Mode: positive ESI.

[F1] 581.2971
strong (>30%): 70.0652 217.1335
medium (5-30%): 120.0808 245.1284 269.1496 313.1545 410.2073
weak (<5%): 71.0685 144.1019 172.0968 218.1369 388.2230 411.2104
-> Peaks explained: 410.2073 C23H28N3O4+, 269.1496 C13H21N2O4+, 245.1284 C14H17N2O2+, 217.1335 C13H17N2O+, 120.0808 C8H10N+, 70.0652 C4H8N+. Ion C31H41N4O7+, likely [M+H]+ of C31H40N4O7; structure open. Estimated probability 1.00. Eluted at 292 s.

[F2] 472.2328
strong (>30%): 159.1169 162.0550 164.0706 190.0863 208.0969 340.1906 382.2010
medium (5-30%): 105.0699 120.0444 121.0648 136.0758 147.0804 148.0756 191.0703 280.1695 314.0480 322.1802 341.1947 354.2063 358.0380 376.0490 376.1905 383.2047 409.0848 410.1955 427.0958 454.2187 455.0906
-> Ion formula probably C26H34NO7+. Estimated probability 0.56. Eluted at 279 s.

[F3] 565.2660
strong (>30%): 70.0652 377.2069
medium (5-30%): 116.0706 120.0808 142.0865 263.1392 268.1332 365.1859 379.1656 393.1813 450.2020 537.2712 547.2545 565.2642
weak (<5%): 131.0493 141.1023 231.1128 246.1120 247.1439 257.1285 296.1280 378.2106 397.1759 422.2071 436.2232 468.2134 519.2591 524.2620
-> Main product ions: 379.1656 C22H23N2O4+, 377.2069 C20H29N2O5+, 365.1859 C22H25N2O3+, 263.1392 C14H19N2O3+, 120.0808 C8H10N+, 70.0652 C4H8N+. Ion C30H37N4O7+, likely [M+H]+ of C30H36N4O7; structure open. Likely class: Peptidomimetics. Estimated probability 0.99. Eluted at 301 s.
Structure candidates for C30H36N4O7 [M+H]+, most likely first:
  CC1NC(=O)C(C(C)O)NC(=O)C(Cc2ccccc2)NC(=O)C(Cc2ccccc2)OC(=O)C2CCCN2C1=O (in silico): 0.19
  other: 0.81

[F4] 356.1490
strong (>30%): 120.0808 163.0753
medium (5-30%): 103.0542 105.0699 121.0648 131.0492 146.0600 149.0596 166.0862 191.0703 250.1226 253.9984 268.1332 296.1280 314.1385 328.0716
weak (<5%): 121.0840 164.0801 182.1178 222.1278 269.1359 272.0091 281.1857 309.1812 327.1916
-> Fragments: 268.1332 C17H18NO2+, 163.0753 C10H11O2+, 120.0808 C8H10N+. The ion is C20H22NO5+. Likely class: Carboxylic acids and derivatives. Estimated probability 1.00. Eluted at 297 s.

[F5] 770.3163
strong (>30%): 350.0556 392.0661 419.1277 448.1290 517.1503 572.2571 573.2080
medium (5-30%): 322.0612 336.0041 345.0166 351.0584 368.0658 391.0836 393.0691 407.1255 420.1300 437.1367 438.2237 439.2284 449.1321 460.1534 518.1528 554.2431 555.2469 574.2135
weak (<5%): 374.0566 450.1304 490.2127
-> No annotation. Eluted at 300 s.

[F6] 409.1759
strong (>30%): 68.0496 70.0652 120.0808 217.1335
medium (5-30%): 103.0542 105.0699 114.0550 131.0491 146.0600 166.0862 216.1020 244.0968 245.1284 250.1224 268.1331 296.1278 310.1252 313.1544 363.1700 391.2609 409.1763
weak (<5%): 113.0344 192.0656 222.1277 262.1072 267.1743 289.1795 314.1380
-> Peaks explained: 245.1284 C14H17N2O2+, 217.1335 C13H17N2O+, 120.0808 C8H10N+, 114.0550 C5H8NO2+, 70.0652 C4H8N+, 68.0496 C4H6N+. Ion C23H25N2O5+, likely [M+H]+ of C23H24N2O5; structure open. Estimated probability 0.81. Eluted at 295 s.

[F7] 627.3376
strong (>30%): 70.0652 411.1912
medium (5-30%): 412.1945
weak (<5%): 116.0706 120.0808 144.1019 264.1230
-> Unassigned. Eluted at 308 s.

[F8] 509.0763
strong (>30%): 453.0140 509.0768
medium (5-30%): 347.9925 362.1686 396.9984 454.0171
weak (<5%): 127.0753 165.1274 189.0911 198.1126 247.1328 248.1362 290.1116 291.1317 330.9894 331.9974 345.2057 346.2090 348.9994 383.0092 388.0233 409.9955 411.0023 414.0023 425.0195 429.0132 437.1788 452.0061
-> No annotation. Eluted at 281 s.

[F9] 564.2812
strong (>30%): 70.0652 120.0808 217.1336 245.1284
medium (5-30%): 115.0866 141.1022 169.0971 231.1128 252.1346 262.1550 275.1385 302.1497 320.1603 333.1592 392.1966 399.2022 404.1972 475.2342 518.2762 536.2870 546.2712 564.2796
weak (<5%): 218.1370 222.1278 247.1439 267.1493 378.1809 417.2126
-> Assigned ions: 217.1336 C13H17N2O+, 70.0652 C4H8N+. Ion C30H38N5O6+, likely [M+H]+ of C30H37N5O6; structure open. Likely class: Carboxylic acids and derivatives. Estimated probability 0.99. Eluted at 276 s.
Structure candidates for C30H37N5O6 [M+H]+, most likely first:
  CC1NC(=O)C(C(C)O)NC(=O)C(Cc2ccccc2)NC(=O)C(Cc2ccccc2)NC(=O)C2CCCN2C1=O (in silico): 0.23
  other: 0.77

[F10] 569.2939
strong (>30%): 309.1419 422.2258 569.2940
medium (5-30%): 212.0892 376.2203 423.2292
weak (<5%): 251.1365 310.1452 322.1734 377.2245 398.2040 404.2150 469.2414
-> Assigned ions: 422.2258 C19H33N3NaO6+, 376.2203 C18H31N3NaO4+, 309.1419 C13H22N2NaO5+, 212.0892 C8H15NNaO4+. Ion C28H42N4NaO7+, likely [M+Na]+ of C28H42N4O7; structure open. Likely class: Polypeptides. Estimated probability 0.98. Eluted at 281 s.

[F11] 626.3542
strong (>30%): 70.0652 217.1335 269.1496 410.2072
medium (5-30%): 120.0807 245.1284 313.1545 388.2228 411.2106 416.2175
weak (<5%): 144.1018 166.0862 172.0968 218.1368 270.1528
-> Fragments: 410.2072 C23H28N3O4+, 269.1496 C13H21N2O4+, 245.1284 C14H17N2O2+, 217.1335 C13H17N2O+, 120.0807 C8H10N+, 70.0652 C4H8N+. Ion C33H48N5O7+, likely [M+NH4]+ of C33H44N4O7; structure open. Estimated probability 0.94. Eluted at 294 s.
Structure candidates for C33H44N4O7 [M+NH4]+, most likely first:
  CC(C)C(NC(=O)OC(C)(C)C)C(=O)N1CCCC1C(=O)NC(Cc1ccccc1)C(=O)NC(Cc1ccccc1)C(=O)O: 0.24
  CC(C)C(O)C(=O)NC(C(=O)N1CCCC1C(=O)NC(Cc1ccccc1)C(=O)NC(Cc1ccccc1)C(=O)O)C(C)C (in silico): 0.06
  other: 0.70

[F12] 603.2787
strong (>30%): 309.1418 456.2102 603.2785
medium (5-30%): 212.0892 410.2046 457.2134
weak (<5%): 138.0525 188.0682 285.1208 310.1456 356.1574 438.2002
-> Ion C31H40N4NaO7+, likely [M+Na]+ of C31H40N4O7; structure open. Another ion of the same compound would help confirm this. Estimated probability 0.93. Eluted at 291 s.

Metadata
Organism or sample type: Alternaria
Instrument: Q Exactive
Study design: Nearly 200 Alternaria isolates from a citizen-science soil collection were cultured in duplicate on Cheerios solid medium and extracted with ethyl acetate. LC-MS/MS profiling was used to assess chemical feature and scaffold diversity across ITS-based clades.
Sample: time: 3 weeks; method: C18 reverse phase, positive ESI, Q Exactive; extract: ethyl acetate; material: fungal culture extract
Dataset: Chemical and Genetic Fungal Diversity
Accession: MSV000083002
